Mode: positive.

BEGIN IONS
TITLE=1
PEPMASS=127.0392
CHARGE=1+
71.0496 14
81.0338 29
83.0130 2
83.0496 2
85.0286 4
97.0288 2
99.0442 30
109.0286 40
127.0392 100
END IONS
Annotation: The ion is C6H7O3+. Retention 3.3 min.
Peak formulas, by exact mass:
  127.0392 C6H7O3+ precursor
  109.0286 C6H5O2+ (loss of H2O)
  99.0442 C5H7O2+ (loss of CO)
  97.0288 C5H5O2+ (loss of CH2O)
  85.0286 C4H5O2+ (loss of C2H2O)
  83.0496 C5H7O+ (loss of CO2)
  83.0130 C4H3O2+ (loss of C2H4O)
  81.0338 C5H5O+ (loss of CH2O2)
  71.0496 C4H7O+ (loss of C2O2)

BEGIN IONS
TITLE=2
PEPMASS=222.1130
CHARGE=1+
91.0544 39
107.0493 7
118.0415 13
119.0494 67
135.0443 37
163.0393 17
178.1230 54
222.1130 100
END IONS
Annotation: The ion is C12H16NO3+. Retention 3.3 min.
Peak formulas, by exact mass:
  222.1130 C12H16NO3+ precursor
  178.1230 C11H16NO+ (loss of CO2)
  163.0393 C9H7O3+ (loss of C3H9N)
  135.0443 C8H7O2+ (loss of C4H9NO)
  119.0494 C8H7O+ (loss of C4H9NO2)
  118.0415 C8H6O+•
  107.0493 C7H7O+ (loss of C5H9NO2)
  91.0544 C7H7+ (loss of C5H9NO3)

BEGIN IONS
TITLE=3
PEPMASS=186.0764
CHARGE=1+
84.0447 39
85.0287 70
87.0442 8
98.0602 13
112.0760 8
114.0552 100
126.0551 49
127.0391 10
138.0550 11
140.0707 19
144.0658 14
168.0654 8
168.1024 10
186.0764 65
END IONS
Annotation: The ion is C8H12NO4+. Retention 3.3 min.
Peak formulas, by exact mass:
  186.0764 C8H12NO4+ precursor
  168.0654 C8H10NO3+ (loss of H2O)
  144.0658 C6H10NO3+ (loss of C2H2O)
  140.0707 C7H10NO2+ (loss of CH2O2)
  138.0550 C7H8NO2+ (loss of CH4O2)
  127.0391 C6H7O3+ (loss of C2H5NO)
  126.0551 C6H8NO2+ (loss of C2H4O2)
  114.0552 C5H8NO2+ (loss of C3H4O2)
  112.0760 C6H10NO+ (loss of C2H2O3)
  98.0602 C5H8NO+ (loss of C3H4O3)
  87.0442 C4H7O2+ (loss of C4H5NO2)
  85.0287 C4H5O2+ (loss of C4H7NO2)
  84.0447 C4H6NO+ (loss of C4H6O3)

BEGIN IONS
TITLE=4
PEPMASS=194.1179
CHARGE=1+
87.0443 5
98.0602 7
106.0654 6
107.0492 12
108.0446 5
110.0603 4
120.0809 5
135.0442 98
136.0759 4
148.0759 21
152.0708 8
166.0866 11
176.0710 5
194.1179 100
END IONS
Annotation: The ion is C11H16NO2+. Retention 3.3 min.
Structure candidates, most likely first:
  isoproterenol, CC(C)NCC(O)c1ccc(O)c(O)c1 as [M+H-H2O]+ (0.14)
  2-phenyl-2-(propan-2-ylamino)acetic acid, CC(C)NC(C(=O)O)c1ccccc1 as [M+H]+ (0.06)
  (4-carboxyphenyl)methyl-trimethylazanium, C[N+](C)(C)Cc1ccc(C(=O)O)cc1 as [M]+ (0.05)
  2-phenyl-2-(propylamino)acetic acid, CCCNC(C(=O)O)c1ccccc1 as [M+H]+ (0.04)
  none of these (0.71)
Peak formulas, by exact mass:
  194.1179 C11H16NO2+ precursor
  166.0866 C9H12NO2+ (loss of C2H4)
  152.0708 C8H10NO2+ (loss of C3H6)
  148.0759 C9H10NO+ (loss of C2H6O)
  136.0759 C8H10NO+ (loss of C3H6O)
  135.0442 C8H7O2+ (loss of C3H9N)
  120.0809 C8H10N+ (loss of C3H6O2)
  110.0603 C6H8NO+ (loss of C5H8O)
  108.0446 C6H6NO+ (loss of C5H10O)
  107.0492 C7H7O+ (loss of C4H9NO)
  106.0654 C7H8N+ (loss of C4H8O2)
  98.0602 C5H8NO+ (loss of C6H8O)
  87.0443 C4H7O2+ (loss of C7H9N)

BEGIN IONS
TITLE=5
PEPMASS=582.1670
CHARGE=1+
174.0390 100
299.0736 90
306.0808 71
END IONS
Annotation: Not annotated. Retention 3.3 min.

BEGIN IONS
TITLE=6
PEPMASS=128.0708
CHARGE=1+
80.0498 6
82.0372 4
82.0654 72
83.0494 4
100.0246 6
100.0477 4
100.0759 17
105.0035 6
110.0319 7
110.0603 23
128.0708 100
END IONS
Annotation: The ion is C6H10NO2+. Retention 3.3 min.
Peak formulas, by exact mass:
  128.0708 C6H10NO2+ precursor
  110.0603 C6H8NO+ (loss of H2O)
  100.0759 C5H10NO+ (loss of CO)
  83.0494 C5H7O+ (loss of CH3NO)
  82.0654 C5H8N+ (loss of CH2O2)
  80.0498 C5H6N+ (loss of CH4O2)

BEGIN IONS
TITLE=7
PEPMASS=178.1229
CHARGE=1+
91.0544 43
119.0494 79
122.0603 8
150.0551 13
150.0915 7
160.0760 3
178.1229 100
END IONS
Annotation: The ion is C11H16NO+. Retention 3.4 min.
Peak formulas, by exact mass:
  178.1229 C11H16NO+ precursor
  150.0915 C9H12NO+ (loss of C2H4)
  122.0603 C7H8NO+ (loss of C4H8)
  119.0494 C8H7O+ (loss of C3H9N)
  91.0544 C7H7+ (loss of C4H9NO)

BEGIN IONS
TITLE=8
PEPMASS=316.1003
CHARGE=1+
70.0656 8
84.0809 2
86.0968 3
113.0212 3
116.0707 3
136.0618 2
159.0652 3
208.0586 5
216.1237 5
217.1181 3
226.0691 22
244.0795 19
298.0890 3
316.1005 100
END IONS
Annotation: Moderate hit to N-Acetylmuramic Acid, CC(=O)NC1C(O)OC(CO)C(O)C1OC(C)C(=O)O; C11H19NO8 as [M+Na]+. The formula is firmer than the structure. Class: Organic oxygen compounds / Organooxygen compounds. Retention 3.4 min.
Peak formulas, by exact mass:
  316.1005 C11H19NNaO8+ precursor
  298.0890 C11H17NNaO7+ (loss of H2O)
  244.0795 C8H15NNaO6+ (loss of C3H4O2)
  226.0691 C8H13NNaO5+ (loss of C3H6O3)
  208.0586 C8H11NNaO4+ (loss of C3H8O4)
  113.0212 C3H6NaO3+

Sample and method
Organism or sample type: Solanum lycopersicum
MS platform: Q Exactive
Sample metadata: material: Placenta; method: Scherzo column, positive ESI, Q Exactive; extract: methanol-water (1:1)
Project: Tomato Endophyte Positive Mode
